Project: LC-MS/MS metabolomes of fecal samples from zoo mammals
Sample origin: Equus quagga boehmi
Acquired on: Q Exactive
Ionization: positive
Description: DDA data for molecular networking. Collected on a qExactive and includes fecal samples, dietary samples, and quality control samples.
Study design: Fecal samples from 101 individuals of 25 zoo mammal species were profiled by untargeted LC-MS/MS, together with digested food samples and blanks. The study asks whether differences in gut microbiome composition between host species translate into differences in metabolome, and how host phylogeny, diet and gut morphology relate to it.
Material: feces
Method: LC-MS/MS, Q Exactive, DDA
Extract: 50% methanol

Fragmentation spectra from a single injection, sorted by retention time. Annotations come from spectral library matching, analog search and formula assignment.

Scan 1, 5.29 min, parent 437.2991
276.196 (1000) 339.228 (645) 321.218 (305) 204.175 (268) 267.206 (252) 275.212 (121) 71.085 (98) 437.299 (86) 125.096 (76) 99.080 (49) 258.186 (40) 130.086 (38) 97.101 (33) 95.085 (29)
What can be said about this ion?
The ion is C24H41N2O5+. Estimated probability 0.93.
Fragment ions: 71.085 C5H11+; 99.080 C6H11O+; 125.096 C8H13O+; 204.175 C14H22N+; 267.206 C15H27N2O2+; 275.212 C17H27N2O+; 276.196 C17H26NO2+; 321.218 C18H29N2O3+; 339.228 C18H31N2O4+ (loss of C6H10O); 437.299 precursor

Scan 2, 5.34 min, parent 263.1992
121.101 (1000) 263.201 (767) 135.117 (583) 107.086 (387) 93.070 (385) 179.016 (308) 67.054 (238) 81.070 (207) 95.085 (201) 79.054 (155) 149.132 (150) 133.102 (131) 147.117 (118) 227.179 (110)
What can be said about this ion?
The ion is C17H27O2+. Estimated probability 1.00.
Fragment ions: 67.054 C5H7+; 79.054 C6H7+; 81.070 C6H9+; 93.070 C7H9+; 95.085 C7H11+; 107.086 C8H11+; 121.101 C9H13+; 133.102 C10H13+; 135.117 C10H15+; 147.117 C11H15+; 149.132 C11H17+; 227.179 C17H23+ (loss of 2 H2O); 263.201 precursor

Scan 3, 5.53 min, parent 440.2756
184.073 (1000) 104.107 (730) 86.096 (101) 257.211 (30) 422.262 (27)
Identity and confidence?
Fragments are those of a lysophosphatidylcholine. Mass fits LPC 12:0, C20H42NO7P, as [M+H]+.
Fragment ions: 86.096 C5H12N+; 104.107 C5H14NO+; 184.073 C5H15NO4P+

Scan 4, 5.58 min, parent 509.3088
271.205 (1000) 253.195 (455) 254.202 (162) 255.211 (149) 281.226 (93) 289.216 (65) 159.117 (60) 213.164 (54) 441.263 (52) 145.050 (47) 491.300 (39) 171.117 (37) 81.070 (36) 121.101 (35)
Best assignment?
Tentative composition C28H45O8+. Estimated probability 0.58.
Fragment ions: 145.050 C6H9O4+; 159.117 C12H15+; 213.164 C16H21+; 253.195 C19H25+; 254.202 C19H26+•; 255.211 C19H27+; 271.205 C19H27O+; 281.226 C21H29+; 289.216 C19H29O2+; 441.263 C27H37O5+ (loss of CH8O3)

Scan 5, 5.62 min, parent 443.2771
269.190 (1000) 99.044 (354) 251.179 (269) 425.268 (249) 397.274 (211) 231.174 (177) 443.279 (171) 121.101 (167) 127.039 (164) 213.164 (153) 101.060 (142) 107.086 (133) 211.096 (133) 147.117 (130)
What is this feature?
The ion is C27H39O5+. Estimated probability 1.00.
Fragment ions: 99.044 C5H7O2+; 101.060 C5H9O2+; 107.086 C8H11+; 121.101 C9H13+; 127.039 C6H7O3+; 147.117 C11H15+; 211.096 C11H15O4+; 213.164 C16H21+; 231.174 C16H23O+; 251.179 C19H23+; 269.190 C19H25O+; 397.274 C26H37O3+ (loss of CH2O2); 425.268 C27H37O4+ (loss of H2O); 443.279 precursor

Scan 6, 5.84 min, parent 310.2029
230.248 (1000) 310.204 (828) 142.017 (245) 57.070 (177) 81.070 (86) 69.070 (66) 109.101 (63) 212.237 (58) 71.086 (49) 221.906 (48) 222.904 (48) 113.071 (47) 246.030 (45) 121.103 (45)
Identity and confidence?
C14H32NO4S+; most likely C14H31NO4S as [M+H]+. No structure assigned. Likely class: Organic sulfuric acids and derivatives. Estimated probability 0.90.
Fragment ions: 57.070 C4H9+; 69.070 C5H9+; 71.086 C5H11+; 81.070 C6H9+; 109.101 C8H13+; 142.017 C2H8NO4S+; 212.237 C14H30N+ (loss of H2O4S); 230.248 C14H32NO+ (loss of SO3); 310.204 precursor

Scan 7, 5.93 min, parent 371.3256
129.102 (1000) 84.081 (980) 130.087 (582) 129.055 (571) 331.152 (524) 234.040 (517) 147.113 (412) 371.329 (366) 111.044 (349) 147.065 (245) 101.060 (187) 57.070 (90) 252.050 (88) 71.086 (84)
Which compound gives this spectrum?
The ion is C21H43N2O3+. Likely class: Carboxylic acids and derivatives. Estimated probability 1.00.
Fragment ions: 57.070 C4H9+; 71.086 C5H11+; 84.081 C5H10N+; 101.060 C5H9O2+; 111.044 C6H7O2+; 129.055 C6H9O3+; 129.102 C6H13N2O+; 130.087 C6H12NO2+; 147.113 C6H15N2O2+; 371.329 precursor

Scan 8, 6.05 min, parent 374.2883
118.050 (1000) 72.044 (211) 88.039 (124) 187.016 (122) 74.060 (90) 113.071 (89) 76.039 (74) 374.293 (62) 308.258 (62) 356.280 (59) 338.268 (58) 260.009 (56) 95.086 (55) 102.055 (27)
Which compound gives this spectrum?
C20H40NO5+; most likely C20H39NO5 as [M+H]+. No structure assigned. Estimated probability 0.87.
Fragment ions: 72.044 C3H6NO+; 74.060 C3H8NO+; 76.039 C2H6NO2+; 88.039 C3H6NO2+; 95.086 C7H11+; 118.050 C4H8NO3+; 308.258 C19H34NO2+ (loss of CH6O3); 338.268 C20H36NO3+ (loss of 2 H2O); 356.280 C20H38NO4+ (loss of H2O); 374.293 precursor

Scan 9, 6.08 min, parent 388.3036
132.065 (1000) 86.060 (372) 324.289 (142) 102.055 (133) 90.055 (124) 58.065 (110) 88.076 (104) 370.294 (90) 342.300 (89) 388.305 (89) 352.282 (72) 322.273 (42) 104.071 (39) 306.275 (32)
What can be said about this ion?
C21H42NO5+; most likely C21H41NO5 as [M+H]+. No structure assigned. Estimated probability 0.84.
Fragment ions: 58.065 C3H8N+; 86.060 C4H8NO+; 88.076 C4H10NO+; 90.055 C3H8NO2+; 102.055 C4H8NO2+; 132.065 C5H10NO3+; 322.273 C20H36NO2+ (loss of CH6O3); 324.289 C20H38NO2+ (loss of CH2O2 + H2O); 342.300 C20H40NO3+ (loss of CH2O2); 388.305 precursor

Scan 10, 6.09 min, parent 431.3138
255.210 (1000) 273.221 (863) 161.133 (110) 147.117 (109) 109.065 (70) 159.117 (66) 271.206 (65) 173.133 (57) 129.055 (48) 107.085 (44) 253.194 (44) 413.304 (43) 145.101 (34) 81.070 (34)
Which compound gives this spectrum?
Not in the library, but it fragments like Tigogenin (CC1CCC2(OC1)OC1CC3C4CCC5CC(O)CCC5(C)C4CCC3(C)C1C2C) offset by +13.9793 = +O -H2. That gives C27H42O4 ([M+H]+). The formula is firmer than the structure.
Fragment ions: 81.070 C6H9+; 107.085 C8H11+; 109.065 C7H9O+; 145.101 C11H13+; 147.117 C11H15+; 159.117 C12H15+; 161.133 C12H17+; 173.133 C13H17+; 255.210 C19H27+; 273.221 C19H29O+

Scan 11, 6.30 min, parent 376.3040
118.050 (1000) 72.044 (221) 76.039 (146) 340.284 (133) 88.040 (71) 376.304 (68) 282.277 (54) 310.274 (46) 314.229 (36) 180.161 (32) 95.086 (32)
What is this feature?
The ion is C20H42NO5+. Likely class: Carboxylic acids and derivatives. Estimated probability 1.00.
Fragment ions: 72.044 C3H6NO+; 76.039 C2H6NO2+; 88.040 C3H6NO2+; 118.050 C4H8NO3+; 310.274 C19H36NO2+ (loss of CH6O3); 340.284 C20H38NO3+ (loss of 2 H2O); 376.304 precursor

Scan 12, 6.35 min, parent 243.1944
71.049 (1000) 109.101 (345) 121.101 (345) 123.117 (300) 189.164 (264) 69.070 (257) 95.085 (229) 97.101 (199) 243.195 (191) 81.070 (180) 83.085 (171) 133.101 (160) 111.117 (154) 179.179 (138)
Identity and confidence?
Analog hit: FA 18:2;O | [M+H]+ | delta -54.0470 | -C4H6. So [M+H]+ of C14H26O3. The link is tentative.
Fragment ions: 69.070 C5H9+; 71.049 C4H7O+; 81.070 C6H9+; 83.085 C6H11+; 95.085 C7H11+; 97.101 C7H13+; 109.101 C8H13+; 111.117 C8H15+; 121.101 C9H13+; 123.117 C9H15+; 133.101 C10H13+; 189.164 C14H21+ (loss of 3 H2O); 243.195 precursor

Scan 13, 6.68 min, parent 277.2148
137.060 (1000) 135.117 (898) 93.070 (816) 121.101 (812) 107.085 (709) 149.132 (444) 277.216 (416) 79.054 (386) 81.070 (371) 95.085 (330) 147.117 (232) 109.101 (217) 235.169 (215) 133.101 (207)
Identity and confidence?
FA 18:3;O, C18H30O3, [M+H-H2O]+ (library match). (fatty acid).
Fragment ions: 79.054 C6H7+; 81.070 C6H9+; 93.070 C7H9+; 95.085 C7H11+; 107.085 C8H11+; 109.101 C8H13+; 121.101 C9H13+; 133.101 C10H13+; 135.117 C10H15+; 137.060 C8H9O2+; 147.117 C11H15+; 149.132 C11H17+; 235.169 C15H23O2+ (loss of C3H6); 277.216 precursor

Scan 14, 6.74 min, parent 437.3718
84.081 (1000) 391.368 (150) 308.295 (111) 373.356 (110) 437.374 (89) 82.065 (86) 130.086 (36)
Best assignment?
C26H49N2O3+; most likely C26H48N2O3 as [M+H]+. No structure assigned. Likely class: Carboxylic acids and derivatives. Estimated probability 0.77.
Fragment ions: 82.065 C5H8N+; 84.081 C5H10N+; 308.295 C20H38NO+; 391.368 C25H47N2O+ (loss of CH2O2); 437.374 precursor

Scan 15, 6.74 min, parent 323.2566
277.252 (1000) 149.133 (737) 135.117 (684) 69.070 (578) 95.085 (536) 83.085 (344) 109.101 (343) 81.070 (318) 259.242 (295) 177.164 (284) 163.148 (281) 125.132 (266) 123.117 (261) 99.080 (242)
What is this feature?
C20H35O3+; most likely C20H34O3 as [M+H]+. No structure assigned. Likely class: Prenol lipids. Estimated probability 0.85.
Chance of each structure for C20H34O3 [M+H]+: Imbricatolic Acid, C=C1CCC2C(C)(C(=O)O)CCCC2(C)C1CCC(C)CCO 0.13; none of these 0.87
Fragment ions: 69.070 C5H9+; 81.070 C6H9+; 83.085 C6H11+; 95.085 C7H11+; 99.080 C6H11O+; 109.101 C8H13+; 123.117 C9H15+; 125.132 C9H17+; 135.117 C10H15+; 149.133 C11H17+; 163.148 C12H19+; 177.164 C13H21+; 259.242 C19H31+ (loss of CH2O2 + H2O); 277.252 C19H33O+ (loss of CH2O2)

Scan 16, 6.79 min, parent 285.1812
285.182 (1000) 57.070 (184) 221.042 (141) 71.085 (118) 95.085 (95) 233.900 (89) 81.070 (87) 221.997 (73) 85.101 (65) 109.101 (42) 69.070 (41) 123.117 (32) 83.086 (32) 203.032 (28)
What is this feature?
The ion is C17H26NaO2+. Another ion of the same compound would help confirm this. Estimated probability 0.97.
Fragment ions: 57.070 C4H9+; 69.070 C5H9+; 71.085 C5H11+; 81.070 C6H9+; 83.086 C6H11+; 85.101 C6H13+; 95.085 C7H11+; 109.101 C8H13+; 123.117 C9H15+; 285.182 precursor

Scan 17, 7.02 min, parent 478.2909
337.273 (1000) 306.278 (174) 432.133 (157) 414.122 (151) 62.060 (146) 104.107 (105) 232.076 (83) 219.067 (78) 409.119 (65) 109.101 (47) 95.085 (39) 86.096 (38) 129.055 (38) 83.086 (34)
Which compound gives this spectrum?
[M+H]+ of LPE 18:2, C23H44NO7P (rule-based lipid annotation).
Fragment ions: 62.060 C2H8NO+; 109.101 C8H13+; 337.273 C21H37O3+

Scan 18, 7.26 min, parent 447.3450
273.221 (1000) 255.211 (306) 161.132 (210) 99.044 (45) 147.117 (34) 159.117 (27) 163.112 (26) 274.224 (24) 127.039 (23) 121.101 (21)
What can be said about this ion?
C28H47O4+; most likely C28H46O4 as [M+H]+. No structure assigned. Estimated probability 0.98.
Chance of each structure for C28H46O4 [M+H]+: CC1C2C(CC3C4CCC5CC(O)CCC5(C)C4CCC32C)OC12CCC(C)(CO)CO2 (in silico) 0.14; COC1CCC2(C)C(CCC3C2CCC2(C)C3CC3OC4(OCC(C)CC4O)C(C)C32)C1 0.07; COCC1C2C(CC3C4CC(O)C5CCCCC5(C)C4CCC32C)OC12CCC(C)CO2 0.05; COCC1C2C(CC3C4CCC5(O)CCCCC5(C)C4CCC32C)OC12CCC(C)CO2 0.03; none of these 0.71
Fragment ions: 99.044 C5H7O2+; 161.132 C12H17+; 255.211 C19H27+; 273.221 C19H29O+

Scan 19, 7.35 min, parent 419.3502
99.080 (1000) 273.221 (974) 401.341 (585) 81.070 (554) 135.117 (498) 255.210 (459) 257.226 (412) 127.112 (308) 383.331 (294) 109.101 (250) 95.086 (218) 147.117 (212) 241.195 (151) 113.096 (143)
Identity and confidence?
The ion is C27H47O3+. Likely class: Steroids and steroid derivatives. Estimated probability 1.00.
Fragment ions: 81.070 C6H9+; 95.086 C7H11+; 99.080 C6H11O+; 109.101 C8H13+; 113.096 C7H13O+; 127.112 C8H15O+; 135.117 C10H15+; 147.117 C11H15+; 257.226 C19H29+; 273.221 C19H29O+; 383.331 C27H43O+ (loss of 2 H2O); 401.341 C27H45O2+ (loss of H2O)

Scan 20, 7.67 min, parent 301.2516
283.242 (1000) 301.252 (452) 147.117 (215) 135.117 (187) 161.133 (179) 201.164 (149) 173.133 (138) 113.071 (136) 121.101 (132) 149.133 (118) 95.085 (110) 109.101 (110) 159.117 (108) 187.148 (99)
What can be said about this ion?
The ion is C21H33O+. Likely class: Steroids and steroid derivatives. Estimated probability 1.00.
Fragment ions: 95.085 C7H11+; 109.101 C8H13+; 121.101 C9H13+; 135.117 C10H15+; 147.117 C11H15+; 149.133 C11H17+; 159.117 C12H15+; 161.133 C12H17+; 173.133 C13H17+; 187.148 C14H19+; 201.164 C15H21+; 283.242 C21H31+ (loss of H2O); 301.252 precursor

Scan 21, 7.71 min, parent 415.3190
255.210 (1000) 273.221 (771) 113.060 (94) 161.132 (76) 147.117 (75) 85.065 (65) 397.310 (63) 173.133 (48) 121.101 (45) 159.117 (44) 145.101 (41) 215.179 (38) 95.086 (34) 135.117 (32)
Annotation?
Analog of Tigogenin (CC1CCC2(OC1)OC1CC3C4CCC5CC(O)CCC5(C)C4CCC3(C)C1C2C); mass difference -2.0157, -H2. So [M+H]+ of C27H42O3. The scaffold is a hypothesis.
Fragment ions: 95.086 C7H11+; 121.101 C9H13+; 135.117 C10H15+; 145.101 C11H13+; 147.117 C11H15+; 159.117 C12H15+; 161.132 C12H17+; 173.133 C13H17+; 255.210 C19H27+; 273.221 C19H29O+

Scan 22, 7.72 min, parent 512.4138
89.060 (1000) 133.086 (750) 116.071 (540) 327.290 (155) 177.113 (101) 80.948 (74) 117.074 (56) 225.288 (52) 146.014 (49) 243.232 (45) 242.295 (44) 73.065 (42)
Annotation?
The ion is C26H58NO8+. Likely class: Organooxygen compounds. Estimated probability 0.99.
Fragment ions: 73.065 C4H9O+; 89.060 C4H9O2+; 133.086 C6H13O3+; 177.113 C8H17O4+; 243.232 C15H31O2+

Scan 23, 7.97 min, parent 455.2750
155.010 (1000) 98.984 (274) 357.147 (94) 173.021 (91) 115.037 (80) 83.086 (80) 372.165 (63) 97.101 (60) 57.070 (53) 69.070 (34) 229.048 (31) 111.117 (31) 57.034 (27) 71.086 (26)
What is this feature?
C21H44O8P+; most likely C21H43O8P as [M+H]+. No structure assigned. Likely class: Glycerophospholipids. Estimated probability 0.96.
Fragment ions: 57.070 C4H9+; 83.086 C6H11+; 97.101 C7H13+; 98.984 H4O4P+; 155.010 C3H8O5P+; 173.021 C3H10O6P+

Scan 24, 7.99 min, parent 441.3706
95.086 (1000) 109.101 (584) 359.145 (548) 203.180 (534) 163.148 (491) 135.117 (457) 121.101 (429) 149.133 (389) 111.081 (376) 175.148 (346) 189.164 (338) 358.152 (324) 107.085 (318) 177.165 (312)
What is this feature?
The ion is C30H49O2+. Likely class: Prenol lipids. Estimated probability 1.00.
Fragment ions: 95.086 C7H11+; 107.085 C8H11+; 109.101 C8H13+; 111.081 C7H11O+; 121.101 C9H13+; 135.117 C10H15+; 149.133 C11H17+; 163.148 C12H19+; 175.148 C13H19+; 177.165 C13H21+; 189.164 C14H21+; 203.180 C15H23+

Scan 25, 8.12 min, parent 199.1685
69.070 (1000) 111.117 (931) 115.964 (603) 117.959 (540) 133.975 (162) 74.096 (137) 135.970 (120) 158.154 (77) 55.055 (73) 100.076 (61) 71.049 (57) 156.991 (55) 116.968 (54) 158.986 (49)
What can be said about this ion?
The ion is C12H23O2+. Estimated probability 0.95.
Fragment ions: 55.055 C4H7+; 69.070 C5H9+; 71.049 C4H7O+; 111.117 C8H15+ (loss of C4H8O2)

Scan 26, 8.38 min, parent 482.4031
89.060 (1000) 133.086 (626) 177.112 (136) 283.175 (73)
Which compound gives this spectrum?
C25H56NO7+; most likely C25H52O7 as [M+NH4]+. No structure assigned. Likely class: Organooxygen compounds. Estimated probability 0.92.
Chance of each structure for C25H52O7 [M+NH4]+: CCCCCCCCCCCCCOCCOCCOCCOCCOCCOCCO 0.28; CCCCCCCCCCCC(C)OCCOCCOCCOCCOCCOCCO (in silico) 0.06; none of these 0.66
Fragment ions: 283.175 C12H27O7+

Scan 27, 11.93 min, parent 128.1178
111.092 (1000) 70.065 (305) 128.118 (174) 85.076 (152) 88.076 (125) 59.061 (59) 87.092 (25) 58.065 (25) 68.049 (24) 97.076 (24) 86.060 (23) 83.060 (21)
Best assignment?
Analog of 1-Methylhistamine (Cn1cnc(CCN)c1); mass difference +2.0157, +H2. Likely C6H13N3, observed as [M+H]+. The scaffold is a hypothesis.
Fragment ions: 58.065 C3H8N+ (loss of C3H6N2); 68.049 C4H6N+ (loss of C2H8N2); 70.065 C4H8N+ (loss of C2H6N2); 83.060 C4H7N2+ (loss of C2H7N); 97.076 C5H9N2+ (loss of CH5N); 111.092 C6H11N2+ (loss of NH3); 128.118 precursor
